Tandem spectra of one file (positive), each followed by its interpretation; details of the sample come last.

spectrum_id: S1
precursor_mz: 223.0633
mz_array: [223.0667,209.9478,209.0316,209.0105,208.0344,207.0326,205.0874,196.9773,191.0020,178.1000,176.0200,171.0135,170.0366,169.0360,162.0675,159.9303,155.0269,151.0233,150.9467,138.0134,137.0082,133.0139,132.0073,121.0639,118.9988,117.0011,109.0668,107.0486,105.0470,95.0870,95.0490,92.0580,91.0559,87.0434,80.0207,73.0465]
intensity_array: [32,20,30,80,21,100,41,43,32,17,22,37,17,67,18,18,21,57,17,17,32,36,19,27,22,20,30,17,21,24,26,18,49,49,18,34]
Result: Unassigned. RT 20.9 min.

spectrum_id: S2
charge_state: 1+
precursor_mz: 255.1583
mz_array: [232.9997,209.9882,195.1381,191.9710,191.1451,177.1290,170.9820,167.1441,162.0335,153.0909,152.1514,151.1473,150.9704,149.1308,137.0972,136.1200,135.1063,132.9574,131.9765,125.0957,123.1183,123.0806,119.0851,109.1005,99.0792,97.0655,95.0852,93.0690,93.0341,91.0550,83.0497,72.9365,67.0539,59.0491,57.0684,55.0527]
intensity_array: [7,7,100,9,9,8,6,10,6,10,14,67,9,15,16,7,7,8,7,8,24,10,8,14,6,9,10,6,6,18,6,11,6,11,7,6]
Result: Composition C14H23O4+; not identified further. Confidence 0.92. RT 21.0 min.
Annotated peaks: m/z 59.0491 C3H7O+; m/z 67.0539 C5H7+; m/z 83.0497 C5H7O+; m/z 91.0550 C7H7+; m/z 93.0341 C6H5O+; m/z 93.0690 C7H9+; m/z 95.0852 C7H11+; m/z 97.0655 C6H9O+; m/z 109.1005 C8H13+; m/z 119.0851 C9H11+; m/z 123.0806 C8H11O+; m/z 125.0957 C8H13O+; m/z 151.1473 C11H19+; m/z 153.0909 C9H13O2+; m/z 167.1441 C11H19O+; m/z 195.1381 C12H19O2+

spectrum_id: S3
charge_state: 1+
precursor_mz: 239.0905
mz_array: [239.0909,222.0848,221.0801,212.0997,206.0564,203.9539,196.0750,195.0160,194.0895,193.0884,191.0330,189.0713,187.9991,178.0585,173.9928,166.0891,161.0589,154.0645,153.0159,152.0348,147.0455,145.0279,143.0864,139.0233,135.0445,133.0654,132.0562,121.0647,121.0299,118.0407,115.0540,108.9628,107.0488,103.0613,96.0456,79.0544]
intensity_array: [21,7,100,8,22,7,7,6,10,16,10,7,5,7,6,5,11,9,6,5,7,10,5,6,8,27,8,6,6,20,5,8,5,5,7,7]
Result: Composition C12H15O5+; not identified further. Confidence 1.00. RT 21.0 min.
Annotated peaks: m/z 79.0544 C6H7+; m/z 107.0488 C7H7O+; m/z 115.0540 C9H7+; m/z 118.0407 C8H6O+•; m/z 121.0647 C8H9O+; m/z 133.0654 C9H9O+; m/z 135.0445 C8H7O2+; m/z 143.0864 C11H11+; m/z 145.0279 C9H5O2+; m/z 161.0589 C10H9O2+; m/z 191.0330 C10H7O4+; m/z 221.0801 C12H13O4+; m/z 239.0909 precursor

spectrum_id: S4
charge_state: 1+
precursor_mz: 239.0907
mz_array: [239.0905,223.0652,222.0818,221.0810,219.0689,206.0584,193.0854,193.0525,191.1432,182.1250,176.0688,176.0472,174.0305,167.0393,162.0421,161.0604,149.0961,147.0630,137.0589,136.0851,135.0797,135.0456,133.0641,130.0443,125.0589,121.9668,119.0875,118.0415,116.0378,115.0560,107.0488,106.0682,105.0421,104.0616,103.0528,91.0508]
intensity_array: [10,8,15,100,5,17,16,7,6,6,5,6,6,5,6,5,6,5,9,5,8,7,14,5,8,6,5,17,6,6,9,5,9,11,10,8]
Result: Composition C12H15O5+; not identified further. Confidence 0.99. RT 21.0 min.
Annotated peaks: m/z 104.0616 C8H8+•; m/z 107.0488 C7H7O+; m/z 118.0415 C8H6O+•; m/z 125.0589 C7H9O2+; m/z 133.0641 C9H9O+; m/z 135.0797 C9H11O+; m/z 137.0589 C8H9O2+; m/z 149.0961 C10H13O+; m/z 161.0604 C10H9O2+; m/z 193.0854 C11H13O3+; m/z 206.0584 C11H10O4+•; m/z 221.0810 C12H13O4+; m/z 239.0905 precursor

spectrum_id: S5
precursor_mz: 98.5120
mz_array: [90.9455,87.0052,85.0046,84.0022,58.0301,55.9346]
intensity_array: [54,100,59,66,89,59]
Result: No confident match or formula. RT 21.1 min.

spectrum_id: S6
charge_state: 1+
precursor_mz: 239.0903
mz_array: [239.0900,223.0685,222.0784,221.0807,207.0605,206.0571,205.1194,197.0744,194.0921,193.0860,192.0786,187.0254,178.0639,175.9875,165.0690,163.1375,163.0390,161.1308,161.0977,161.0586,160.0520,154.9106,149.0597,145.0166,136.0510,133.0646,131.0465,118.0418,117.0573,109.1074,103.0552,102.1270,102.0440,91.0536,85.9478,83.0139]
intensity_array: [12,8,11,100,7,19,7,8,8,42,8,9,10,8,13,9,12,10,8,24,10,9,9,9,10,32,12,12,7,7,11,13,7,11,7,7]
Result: Composition C12H15O5+; not identified further. Confidence 1.00. RT 21.3 min.
Annotated peaks: m/z 91.0536 C7H7+; m/z 103.0552 C8H7+; m/z 118.0418 C8H6O+•; m/z 133.0646 C9H9O+; m/z 149.0597 C9H9O2+; m/z 160.0520 C10H8O2+•; m/z 163.0390 C9H7O3+; m/z 193.0860 C11H13O3+; m/z 206.0571 C11H10O4+•; m/z 221.0807 C12H13O4+; m/z 239.0900 precursor

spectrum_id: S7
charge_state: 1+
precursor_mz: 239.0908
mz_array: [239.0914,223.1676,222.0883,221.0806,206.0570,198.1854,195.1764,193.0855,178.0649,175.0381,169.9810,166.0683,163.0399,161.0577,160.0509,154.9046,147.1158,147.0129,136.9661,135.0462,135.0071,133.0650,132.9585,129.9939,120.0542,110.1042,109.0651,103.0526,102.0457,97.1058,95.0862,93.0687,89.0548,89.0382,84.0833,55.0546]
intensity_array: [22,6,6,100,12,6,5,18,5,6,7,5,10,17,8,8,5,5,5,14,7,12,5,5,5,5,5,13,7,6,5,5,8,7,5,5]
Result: Composition C12H15O5+; not identified further. Confidence 1.00. RT 21.3 min.
Annotated peaks: m/z 55.0546 C4H7+; m/z 89.0382 C7H5+; m/z 95.0862 C7H11+; m/z 109.0651 C7H9O+; m/z 133.0650 C9H9O+; m/z 163.0399 C9H7O3+; m/z 175.0381 C10H7O3+; m/z 193.0855 C11H13O3+; m/z 206.0570 C11H10O4+•; m/z 221.0806 C12H13O4+; m/z 239.0914 precursor

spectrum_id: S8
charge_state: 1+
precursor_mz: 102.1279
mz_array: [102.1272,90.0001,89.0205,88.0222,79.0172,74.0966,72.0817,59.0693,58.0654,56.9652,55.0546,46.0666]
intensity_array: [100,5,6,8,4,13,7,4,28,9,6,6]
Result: Ion C6H16N+, likely [M+H]+ of C6H15N; structure open. Class: Organonitrogen compounds. Confidence 0.91. RT 21.5 min.
Possible structures for C6H15N [M+H]+ (probability): Triethylamine, CCN(CC)CC: 37%; none of these: 63%
Annotated peaks: m/z 55.0546 C4H7+; m/z 58.0654 C3H8N+; m/z 72.0817 C4H10N+; m/z 74.0966 C4H12N+; m/z 102.1272 precursor

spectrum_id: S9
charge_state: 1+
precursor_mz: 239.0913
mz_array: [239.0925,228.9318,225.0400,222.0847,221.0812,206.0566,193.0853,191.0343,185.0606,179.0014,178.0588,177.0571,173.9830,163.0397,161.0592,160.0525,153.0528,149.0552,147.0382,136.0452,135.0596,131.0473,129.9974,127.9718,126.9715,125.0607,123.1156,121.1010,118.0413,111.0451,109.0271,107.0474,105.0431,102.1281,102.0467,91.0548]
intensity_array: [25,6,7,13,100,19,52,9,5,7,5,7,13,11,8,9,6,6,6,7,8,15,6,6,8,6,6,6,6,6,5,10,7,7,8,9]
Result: Composition C12H15O5+; not identified further. Confidence 0.96. RT 21.6 min.
Annotated peaks: m/z 91.0548 C7H7+; m/z 121.1010 C9H13+; m/z 125.0607 C7H9O2+; m/z 161.0592 C10H9O2+; m/z 163.0397 C9H7O3+; m/z 185.0606 C12H9O2+; m/z 191.0343 C10H7O4+; m/z 193.0853 C11H13O3+; m/z 206.0566 C11H10O4+•; m/z 221.0812 C12H13O4+; m/z 239.0925 precursor

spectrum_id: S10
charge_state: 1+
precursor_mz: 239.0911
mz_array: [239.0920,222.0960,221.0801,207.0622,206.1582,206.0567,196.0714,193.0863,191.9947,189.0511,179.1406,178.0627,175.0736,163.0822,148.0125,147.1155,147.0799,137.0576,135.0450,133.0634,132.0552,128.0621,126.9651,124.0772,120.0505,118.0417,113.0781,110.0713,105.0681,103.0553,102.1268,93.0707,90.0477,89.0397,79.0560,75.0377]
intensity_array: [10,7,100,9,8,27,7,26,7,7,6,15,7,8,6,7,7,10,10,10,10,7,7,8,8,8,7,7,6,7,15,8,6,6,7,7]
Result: Composition C12H15O5+; not identified further. Confidence 0.96. RT 21.7 min.
Annotated peaks: m/z 93.0707 C7H9+; m/z 135.0450 C8H7O2+; m/z 147.0799 C10H11O+; m/z 178.0627 C10H10O3+•; m/z 193.0863 C11H13O3+; m/z 206.0567 C11H10O4+•; m/z 221.0801 C12H13O4+; m/z 239.0920 precursor

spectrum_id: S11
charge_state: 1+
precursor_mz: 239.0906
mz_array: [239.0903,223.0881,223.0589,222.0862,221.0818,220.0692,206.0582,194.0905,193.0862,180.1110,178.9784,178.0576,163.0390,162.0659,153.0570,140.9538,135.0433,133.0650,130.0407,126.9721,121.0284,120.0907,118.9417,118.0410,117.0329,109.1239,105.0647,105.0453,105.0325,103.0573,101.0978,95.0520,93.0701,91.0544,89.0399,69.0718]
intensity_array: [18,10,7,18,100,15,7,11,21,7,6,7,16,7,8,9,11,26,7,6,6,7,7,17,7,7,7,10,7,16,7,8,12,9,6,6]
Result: Composition C12H15O5+; not identified further. Confidence 1.00. RT 21.7 min.
Annotated peaks: m/z 91.0544 C7H7+; m/z 93.0701 C7H9+; m/z 105.0325 C7H5O+; m/z 117.0329 C8H5O+; m/z 118.0410 C8H6O+•; m/z 121.0284 C7H5O2+; m/z 133.0650 C9H9O+; m/z 135.0433 C8H7O2+; m/z 163.0390 C9H7O3+; m/z 193.0862 C11H13O3+; m/z 221.0818 C12H13O4+; m/z 239.0903 precursor

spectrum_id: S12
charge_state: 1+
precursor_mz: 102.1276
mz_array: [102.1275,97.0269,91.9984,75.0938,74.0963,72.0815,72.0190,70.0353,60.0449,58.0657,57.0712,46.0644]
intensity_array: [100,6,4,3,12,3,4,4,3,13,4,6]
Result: Ion C6H16N+, likely [M+H]+ of C6H15N; structure open. Class: Organonitrogen compounds. Confidence 0.99. RT 21.7 min.
Possible structures for C6H15N [M+H]+ (probability): Triethylamine, CCN(CC)CC: 46%; hexylamine, CCCCCCN: 20%; methanidyl(pentan-2-yl)azanium, [CH2-][NH2+]C(C)CCC: 6%; N,N-dimethylbutylamine, CCCCN(C)C: 6%; none of these: 22%
Annotated peaks: m/z 46.0644 C2H8N+; m/z 58.0657 C3H8N+; m/z 72.0815 C4H10N+; m/z 74.0963 C4H12N+; m/z 102.1275 precursor

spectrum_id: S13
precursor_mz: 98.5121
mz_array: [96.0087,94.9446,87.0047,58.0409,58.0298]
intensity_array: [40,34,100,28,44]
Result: No annotation. RT 21.9 min.

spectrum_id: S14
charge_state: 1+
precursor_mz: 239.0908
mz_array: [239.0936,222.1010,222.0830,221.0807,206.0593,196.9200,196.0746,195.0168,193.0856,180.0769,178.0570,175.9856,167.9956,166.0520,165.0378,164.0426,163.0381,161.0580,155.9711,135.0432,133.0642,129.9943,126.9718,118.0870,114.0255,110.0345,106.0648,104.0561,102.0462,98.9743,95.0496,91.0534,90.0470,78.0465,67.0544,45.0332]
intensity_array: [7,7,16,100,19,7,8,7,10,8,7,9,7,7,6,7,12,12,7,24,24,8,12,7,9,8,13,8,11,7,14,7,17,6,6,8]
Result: Composition C12H15O5+; not identified further. Confidence 1.00. RT 21.9 min.
Annotated peaks: m/z 45.0332 C2H5O+; m/z 67.0544 C5H7+; m/z 90.0470 C7H6+•; m/z 91.0534 C7H7+; m/z 95.0496 C6H7O+; m/z 102.0462 C8H6+•; m/z 133.0642 C9H9O+; m/z 135.0432 C8H7O2+; m/z 163.0381 C9H7O3+; m/z 193.0856 C11H13O3+; m/z 221.0807 C12H13O4+; m/z 239.0936 precursor

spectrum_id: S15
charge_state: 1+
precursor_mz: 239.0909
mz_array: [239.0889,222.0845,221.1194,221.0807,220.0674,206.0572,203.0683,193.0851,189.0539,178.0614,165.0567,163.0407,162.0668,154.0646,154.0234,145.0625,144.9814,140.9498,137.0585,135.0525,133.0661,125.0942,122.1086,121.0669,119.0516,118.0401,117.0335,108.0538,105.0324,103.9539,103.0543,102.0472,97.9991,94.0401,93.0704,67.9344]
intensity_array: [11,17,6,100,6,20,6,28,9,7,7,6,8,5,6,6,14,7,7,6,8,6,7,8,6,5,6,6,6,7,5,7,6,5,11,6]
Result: Composition C12H15O5+; not identified further. Confidence 1.00. RT 22.0 min.
Annotated peaks: m/z 93.0704 C7H9+; m/z 103.0543 C8H7+; m/z 117.0335 C8H5O+; m/z 189.0539 C11H9O3+; m/z 193.0851 C11H13O3+; m/z 206.0572 C11H10O4+•; m/z 221.0807 C12H13O4+; m/z 239.0889 precursor

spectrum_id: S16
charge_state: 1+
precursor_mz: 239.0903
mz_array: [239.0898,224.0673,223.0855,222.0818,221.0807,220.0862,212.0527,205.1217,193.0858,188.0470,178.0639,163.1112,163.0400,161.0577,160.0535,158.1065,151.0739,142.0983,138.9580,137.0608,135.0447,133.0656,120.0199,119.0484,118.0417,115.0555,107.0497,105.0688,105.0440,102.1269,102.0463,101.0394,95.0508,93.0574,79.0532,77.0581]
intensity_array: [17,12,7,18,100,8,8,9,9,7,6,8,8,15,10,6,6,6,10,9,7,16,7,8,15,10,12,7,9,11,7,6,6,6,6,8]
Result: Composition C12H15O5+; not identified further. Confidence 0.99. RT 22.0 min.
Annotated peaks: m/z 101.0394 C8H5+; m/z 107.0497 C7H7O+; m/z 118.0417 C8H6O+•; m/z 119.0484 C8H7O+; m/z 133.0656 C9H9O+; m/z 135.0447 C8H7O2+; m/z 163.0400 C9H7O3+; m/z 193.0858 C11H13O3+; m/z 221.0807 C12H13O4+; m/z 224.0673 C11H12O5+•; m/z 239.0898 precursor

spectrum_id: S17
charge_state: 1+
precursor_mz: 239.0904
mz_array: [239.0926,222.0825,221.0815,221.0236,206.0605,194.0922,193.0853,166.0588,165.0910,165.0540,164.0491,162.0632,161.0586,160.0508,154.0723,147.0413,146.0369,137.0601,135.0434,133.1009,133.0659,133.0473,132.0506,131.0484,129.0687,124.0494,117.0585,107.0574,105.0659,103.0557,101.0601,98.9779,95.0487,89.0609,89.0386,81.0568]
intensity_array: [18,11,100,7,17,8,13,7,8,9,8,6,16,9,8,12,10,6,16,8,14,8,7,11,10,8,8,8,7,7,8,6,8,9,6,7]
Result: Composition C12H15O5+; not identified further. Confidence 0.99. RT 22.0 min.
Annotated peaks: m/z 89.0386 C7H5+; m/z 95.0487 C6H7O+; m/z 101.0601 C5H9O2+; m/z 131.0484 C9H7O+; m/z 133.1009 C10H13+; m/z 135.0434 C8H7O2+; m/z 137.0601 C8H9O2+; m/z 146.0369 C9H6O2+•; m/z 165.0540 C9H9O3+; m/z 165.0910 C10H13O2+; m/z 193.0853 C11H13O3+; m/z 221.0815 C12H13O4+; m/z 239.0926 precursor

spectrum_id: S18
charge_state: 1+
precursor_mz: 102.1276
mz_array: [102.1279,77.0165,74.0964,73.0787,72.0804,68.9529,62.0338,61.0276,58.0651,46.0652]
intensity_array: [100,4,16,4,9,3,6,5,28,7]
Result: Ion C6H16N+, likely [M+H]+ of C6H15N; structure open. Class: Organonitrogen compounds. Confidence 0.96. RT 22.1 min.
Possible structures for C6H15N [M+H]+ (probability): Triethylamine, CCN(CC)CC: 38%; none of these: 62%
Annotated peaks: m/z 46.0652 C2H8N+; m/z 58.0651 C3H8N+; m/z 72.0804 C4H10N+; m/z 74.0964 C4H12N+; m/z 102.1279 precursor

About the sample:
Organism: Stereospermum acuminatissimum
Study design: Dereplication of iridoid-type compounds in an extract of Stereospermum acuminatissimum using GNPS molecular networking.
Project: extraction of irridoids from stereospermum genus.
